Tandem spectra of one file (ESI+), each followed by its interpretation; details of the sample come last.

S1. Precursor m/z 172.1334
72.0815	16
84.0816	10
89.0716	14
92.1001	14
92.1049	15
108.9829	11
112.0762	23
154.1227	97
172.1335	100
Ion formula C9H18NO2+; adduct and structure open. (p = 0.99). It comes off at 0.1 min. CE 30.
Fragment ions: 72.0815 C4H10N+ | 84.0816 C5H10N+ | 112.0762 C6H10NO+ | 154.1227 C9H16NO+ | 172.1335 C9H18NO2+ (precursor)

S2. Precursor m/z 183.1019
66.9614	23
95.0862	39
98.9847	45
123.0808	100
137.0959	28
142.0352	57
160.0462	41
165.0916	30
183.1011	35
Ion formula C10H15O3+; adduct and structure open. (p = 0.99). It comes off at 0.1 min. CE 30.
Fragment ions: 95.0862 C7H11+ | 123.0808 C8H11O+ | 137.0959 C9H13O+ | 165.0916 C10H13O2+ | 183.1011 C10H15O3+ (precursor)

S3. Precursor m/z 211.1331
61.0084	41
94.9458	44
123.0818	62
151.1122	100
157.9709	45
Ion formula C12H19O3+; adduct and structure open. (p = 0.95). It comes off at 0.1 min. CE 30.
Candidates for C12H18O3 [M+H]+, with the chance of each: 0.14 CC(=O)OCC1C(=O)C(C)=C(C)C1(C)C | 0.07 3-[(4R)-4-methyl-6-oxocyclohexen-1-yl]propyl acetate, CC(=O)OCCCC1=CCC(C)CC1=O | 0.04 CC(=O)OC1CC(=C(C)C)C(=O)CC1C | 0.75 something else
Fragment ions: 123.0818 C8H11O+ | 151.1122 C10H15O+

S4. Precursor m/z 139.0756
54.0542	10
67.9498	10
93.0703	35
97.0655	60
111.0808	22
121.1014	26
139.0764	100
Ion formula C8H11O2+; adduct and structure open. (p = 1.00). It comes off at 0.1 min. CE 30.
Candidates for C8H10O2 [M+H]+, with the chance of each: 0.04 2-Acetyl-3,5-dimethylfuran, CC(=O)c1oc(C)cc1C | 0.04 3-Acetyl-2,5-dimethylfuran, CC(=O)c1cc(C)oc1C | 0.04 1-(4,5-dimethylfuran-2-yl)ethanone, CC(=O)c1cc(C)c(C)o1 | 0.03 [(E)-hex-2-en-4-ynyl] acetate, CC#CC=CCOC(C)=O | 0.85 something else
Fragment ions: 93.0703 C7H9+ | 97.0655 C6H9O+ | 111.0808 C7H11O+ | 139.0764 C8H11O2+ (precursor)

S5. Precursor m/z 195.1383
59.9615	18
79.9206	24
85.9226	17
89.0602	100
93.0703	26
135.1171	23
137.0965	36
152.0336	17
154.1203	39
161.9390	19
Ion formula C12H19O2+; adduct and structure open. (p = 0.99). It comes off at 0.1 min. CE 30.
Candidates for C12H18O2 [M+H]+, with the chance of each: 0.30 C=C(C)C1CC=C(C)C(OC(C)=O)C1 | 0.70 something else
Fragment ions: 93.0703 C7H9+ | 135.1171 C10H15+ | 137.0965 C9H13O+

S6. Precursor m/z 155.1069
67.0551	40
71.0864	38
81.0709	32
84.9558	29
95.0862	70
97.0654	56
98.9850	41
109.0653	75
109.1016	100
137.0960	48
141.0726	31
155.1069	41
Ion C9H15O2+, likely [M+H]+ of C9H14O2; structure open. (p = 0.92). It comes off at 0.1 min. CE 30.
Fragment ions: 67.0551 C5H7+ | 71.0864 C5H11+ | 81.0709 C6H9+ | 95.0862 C7H11+ | 97.0654 C6H9O+ | 109.0653 C7H9O+ | 109.1016 C8H13+ | 137.0960 C9H13O+ | 155.1069 C9H15O2+ (precursor)

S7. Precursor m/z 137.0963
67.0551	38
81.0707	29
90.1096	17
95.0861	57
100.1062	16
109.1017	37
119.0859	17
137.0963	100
Ion formula C9H13O+; adduct and structure open. (p = 1.00). It comes off at 0.2 min. CE 30.
Fragment ions: 67.0551 C5H7+ | 81.0707 C6H9+ | 95.0861 C7H11+ | 109.1017 C8H13+ | 119.0859 C9H11+ | 137.0963 C9H13O+ (precursor)

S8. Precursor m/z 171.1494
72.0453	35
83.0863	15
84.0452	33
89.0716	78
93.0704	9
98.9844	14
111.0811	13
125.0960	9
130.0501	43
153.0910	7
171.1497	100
Ion C9H19N2O+, likely [M+H]+ of C9H18N2O; structure open. (p = 0.90). It comes off at 0.2 min. CE 30.
Candidates for C9H18N2O [M+H]+, with the chance of each: 0.14 3-Cyclohexyl-1,1-dimethylurea, CN(C)C(=O)NC1CCCCC1 | 0.86 something else
Fragment ions: 72.0453 C3H6NO+ | 83.0863 C6H11+ | 84.0452 C4H6NO+ | 89.0716 C3H9N2O+ | 93.0704 C7H9+ | 111.0811 C7H11O+ | 125.0960 C8H13O+ | 171.1497 C9H19N2O+ (precursor)

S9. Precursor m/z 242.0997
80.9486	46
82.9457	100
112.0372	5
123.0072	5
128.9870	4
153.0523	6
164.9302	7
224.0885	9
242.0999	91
No annotation. It comes off at 0.2 min. CE 30.

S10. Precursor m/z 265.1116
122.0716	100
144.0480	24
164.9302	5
Ion formula C12H17N4OS+; adduct and structure open. Likely class: Diazines. (p = 1.00). It comes off at 0.2 min. CE 30.
Fragment ions: 122.0716 C6H8N3+ | 144.0480 C6H10NOS+

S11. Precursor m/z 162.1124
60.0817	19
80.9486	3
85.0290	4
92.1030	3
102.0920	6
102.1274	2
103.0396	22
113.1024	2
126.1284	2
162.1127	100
Ion formula C7H16NO3+; adduct and structure open. (p = 1.00). It comes off at 0.2 min. CE 30.
Fragment ions: 60.0817 C3H10N+ | 85.0290 C4H5O2+ | 102.0920 C5H12NO+ | 103.0396 C4H7O3+ | 162.1127 C7H16NO3+ (precursor)

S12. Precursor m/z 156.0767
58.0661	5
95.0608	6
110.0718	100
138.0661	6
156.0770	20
histidine, NC(Cc1c[nH]cn1)C(=O)O; C6H9N3O2, [M+H]+. No standard was run. Likely class: Carboxylic acids and derivatives. (p = 0.91). It comes off at 0.2 min. CE 30.
Candidates for C6H9N3O2 [M+H]+, with the chance of each: 0.91 histidine, NC(Cc1c[nH]cn1)C(=O)O | 0.09 something else
Fragment ions: 58.0661 C3H8N+ | 95.0608 C5H7N2+ | 110.0718 C5H8N3+ histidine immonium | 138.0661 C6H8N3O+ | 156.0770 C6H10N3O2+ (precursor)

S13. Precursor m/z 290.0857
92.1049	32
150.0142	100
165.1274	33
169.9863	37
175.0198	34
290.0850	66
No confident match or formula. It comes off at 0.2 min. CE 30.

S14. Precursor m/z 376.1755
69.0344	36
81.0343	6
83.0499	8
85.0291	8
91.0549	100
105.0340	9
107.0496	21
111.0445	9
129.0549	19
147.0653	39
Ion C20H26NO6+, likely [M+NH4]+ of C20H22O6; structure open. (p = 1.00). It comes off at 0.3 min. CE 30.
Candidates for C20H22O6 [M+NH4]+, with the chance of each: 0.15 OCC(O)C1OC(c2ccccc2)OC2COC(c3ccccc3)OC21 | 0.09 OCC1OC(c2ccccc2)OC2C(CO)OC(c3ccccc3)OC12 | 0.06 OCC1OC(c2ccccc2)OCC(O)C2OC(c3ccccc3)OC12 | 0.05 OC1COC(c2ccccc2)OCC2OC(c3ccccc3)OC2C1O | 0.05 OC1COC(c2ccccc2)OC(C2COC(c3ccccc3)O2)C1O | 0.60 something else
Fragment ions: 69.0344 C4H5O+ | 81.0343 C5H5O+ | 83.0499 C5H7O+ | 85.0291 C4H5O2+ | 91.0549 C7H7+ | 105.0340 C7H5O+ | 107.0496 C7H7O+ | 111.0445 C6H7O2+ | 129.0549 C6H9O3+ | 147.0653 C6H11O4+

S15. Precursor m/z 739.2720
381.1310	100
Ion C40H44NaO12+, likely [2M+Na]+ of C20H22O6; structure open. Another ion of the same compound would help confirm this. (p = 0.93). It comes off at 0.3 min. CE 30.
Fragment ions: 381.1310 C29H17O+

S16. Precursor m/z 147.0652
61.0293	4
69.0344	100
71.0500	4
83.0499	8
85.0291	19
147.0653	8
Ion formula C6H11O4+; adduct and structure open. Likely class: Organooxygen compounds. (p = 1.00). It comes off at 0.3 min. CE 30.
Fragment ions: 61.0293 C2H5O2+ | 69.0344 C4H5O+ | 71.0500 C4H7O+ | 83.0499 C5H7O+ | 85.0291 C4H5O2+ | 147.0653 C6H11O4+ (precursor)

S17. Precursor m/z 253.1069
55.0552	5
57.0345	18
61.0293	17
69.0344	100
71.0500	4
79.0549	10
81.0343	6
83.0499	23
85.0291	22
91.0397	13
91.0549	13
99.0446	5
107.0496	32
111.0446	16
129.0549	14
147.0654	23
Level 3: related to the [M+H-H2O]+ ion of 4,6-O-Benzylidene-D-glucopyranose, OC1OC2COC(c3ccccc3)OC2C(O)C1O, with +H2 (+2.0157 Da). Ion formula C13H17O5+. The formula is firmer than the structure. It comes off at 0.3 min. CE 30.
Fragment ions: 55.0552 C4H7+ | 57.0345 C3H5O+ | 69.0344 C4H5O+ | 71.0500 C4H7O+ | 79.0549 C6H7+ | 81.0343 C5H5O+ | 83.0499 C5H7O+ | 85.0291 C4H5O2+ | 99.0446 C5H7O2+ | 107.0496 C7H7O+ | 111.0446 C6H7O2+ | 129.0549 C6H9O3+

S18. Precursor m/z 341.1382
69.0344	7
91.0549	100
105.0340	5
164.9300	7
Ion formula C20H21O5+; adduct and structure open. (p = 1.00). It comes off at 0.3 min. CE 30.
Candidates, with the chance of each: 0.13 c1ccc(C2OCC3OCC4OC(c5ccccc5)OC4C3O2)cc1 as [M+H]+ | 0.11 c1ccc(C2OCC3OC4COC(c5ccccc5)OC4C3O2)cc1 as [M+H]+ | 0.07 OCC1OC(c2ccccc2)OC2C(CO)OC(c3ccccc3)OC12 as [M+H-H2O]+ | 0.06 c1ccc(C2OC3COC(c4ccccc4)OC3C(C3CO3)O2)cc1 as [M+H]+ | 0.05 O=C(OC1COC2C(OCc3ccccc3)COC12)c1ccccc1 as [M+H]+ | 0.58 something else
Fragment ions: 69.0344 C4H5O+ | 91.0549 C7H7+ | 105.0340 C7H5O+

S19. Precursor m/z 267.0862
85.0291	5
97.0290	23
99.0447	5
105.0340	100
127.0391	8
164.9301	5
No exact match. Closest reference: 4,6-O-Benzylidene-D-glucopyranose, OC1OC2COC(c3ccccc3)OC2C(O)C1O ([M+H]+ 269.1020), shifted by -2.0157 (-H2). So [M+H]+ of C13H14O6. Treat the relationship as a lead only. It comes off at 0.4 min. CE 30.
Fragment ions: 85.0291 C4H5O2+ | 97.0290 C5H5O2+ | 99.0447 C5H7O2+ | 105.0340 C7H5O+ | 127.0391 C6H7O3+

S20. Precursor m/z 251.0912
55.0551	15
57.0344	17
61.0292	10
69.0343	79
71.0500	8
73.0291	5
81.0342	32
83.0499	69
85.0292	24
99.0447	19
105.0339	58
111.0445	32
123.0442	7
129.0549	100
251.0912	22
Ion formula C13H15O5+; adduct and structure open. (p = 0.95). It comes off at 0.4 min. CE 30.
Fragment ions: 55.0551 C4H7+ | 57.0344 C3H5O+ | 61.0292 C2H5O2+ | 69.0343 C4H5O+ | 71.0500 C4H7O+ | 73.0291 C3H5O2+ | 81.0342 C5H5O+ | 83.0499 C5H7O+ | 85.0292 C4H5O2+ | 99.0447 C5H7O2+ | 105.0339 C7H5O+ | 111.0445 C6H7O2+ | 123.0442 C7H7O2+ | 129.0549 C6H9O3+ | 251.0912 C13H15O5+ (precursor)

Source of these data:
Source: Homo sapiens
MS platform: Thermo Q Exactive Orbitrap
Method: positive ion mode, C18 reversed phase
Extract: methanol
Strain: A375
Material: melanoma cells
Sample: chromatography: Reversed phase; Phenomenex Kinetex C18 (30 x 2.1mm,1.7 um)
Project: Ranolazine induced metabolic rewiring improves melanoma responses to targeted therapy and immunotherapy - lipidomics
